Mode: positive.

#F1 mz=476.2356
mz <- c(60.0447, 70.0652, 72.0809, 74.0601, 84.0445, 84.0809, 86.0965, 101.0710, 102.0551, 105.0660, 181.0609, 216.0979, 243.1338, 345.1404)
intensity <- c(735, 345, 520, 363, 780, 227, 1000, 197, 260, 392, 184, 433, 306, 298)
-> C19H34N5O9+; most likely C19H33N5O9 as [M+H]+. No structure assigned. RT = 115 s.
Assigned peaks: 60.0447 = C2H6NO+; 70.0652 = C4H8N+; 72.0809 = C4H10N+; 74.0601 = C3H8NO+; 84.0445 = C4H6NO+; 84.0809 = C5H10N+; 86.0965 = C5H12N+; 101.0710 = C4H9N2O+; 102.0551 = C4H8NO2+; 105.0660 = C3H9N2O2+; 181.0609 = C8H9N2O3+; 216.0979 = C8H14N3O4+; 243.1338 = C11H19N2O4+; 345.1404 = C13H21N4O7+

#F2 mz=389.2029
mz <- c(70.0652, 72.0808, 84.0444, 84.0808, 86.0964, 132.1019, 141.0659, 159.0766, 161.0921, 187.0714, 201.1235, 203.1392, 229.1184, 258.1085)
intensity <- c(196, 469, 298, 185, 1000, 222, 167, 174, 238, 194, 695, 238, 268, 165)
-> C16H29N4O7+; most likely C16H28N4O7 as [M+H]+. No structure assigned. RT = 117 s.
Assigned peaks: 70.0652 = C4H8N+; 72.0808 = C4H10N+; 84.0444 = C4H6NO+; 84.0808 = C5H10N+; 86.0964 = C5H12N+; 132.1019 = C6H14NO2+; 141.0659 = C6H9N2O2+; 159.0766 = C6H11N2O3+; 161.0921 = C6H13N2O3+; 187.0714 = C7H11N2O4+; 201.1235 = C9H17N2O3+; 203.1392 = C9H19N2O3+; 229.1184 = C10H17N2O4+; 258.1085 = C10H16N3O5+

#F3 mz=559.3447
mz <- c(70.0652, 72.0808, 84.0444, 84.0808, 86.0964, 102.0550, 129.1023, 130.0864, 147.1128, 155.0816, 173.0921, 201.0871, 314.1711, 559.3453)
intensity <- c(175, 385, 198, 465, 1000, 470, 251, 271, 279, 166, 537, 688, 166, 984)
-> C25H47N6O8+; most likely C25H46N6O8 as [M+H]+. No structure assigned. Class: Carboxylic acids and derivatives. RT = 120 s.
Structure candidates for C25H46N6O8 [M+H]+, most likely first: CC(C)CC(NC(=O)C(CCC(=O)O)NC(=O)C(C)N)C(=O)NC(C(=O)NC(CCCCN)C(=O)O)C(C)C (in silico), p=14%; other, p=86%
Assigned peaks: 70.0652 = C4H8N+; 72.0808 = C4H10N+; 84.0444 = C4H6NO+; 84.0808 = C5H10N+; 86.0964 = C5H12N+; 102.0550 = C4H8NO2+; 129.1023 = C6H13N2O+; 130.0864 = C6H12NO2+; 147.1128 = C6H15N2O2+; 155.0816 = C7H11N2O2+; 173.0921 = C7H13N2O3+; 201.0871 = C8H13N2O4+; 314.1711 = C14H24N3O5+; 559.3453 = C25H47N6O8+ precursor

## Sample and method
Organism: Mus musculus
Instrument: Q Exactive
Sample: distance from anus: 35 cm; time: 89 days post infection; material: small intestine tissue; treatment: Trypanosoma cruzi infection; setting: jejunum; health: Chagas disease; method: C8 reverse phase, positive mode, Q Exactive ddMS2
Study: Mice GIMap Small-Intestine Positive
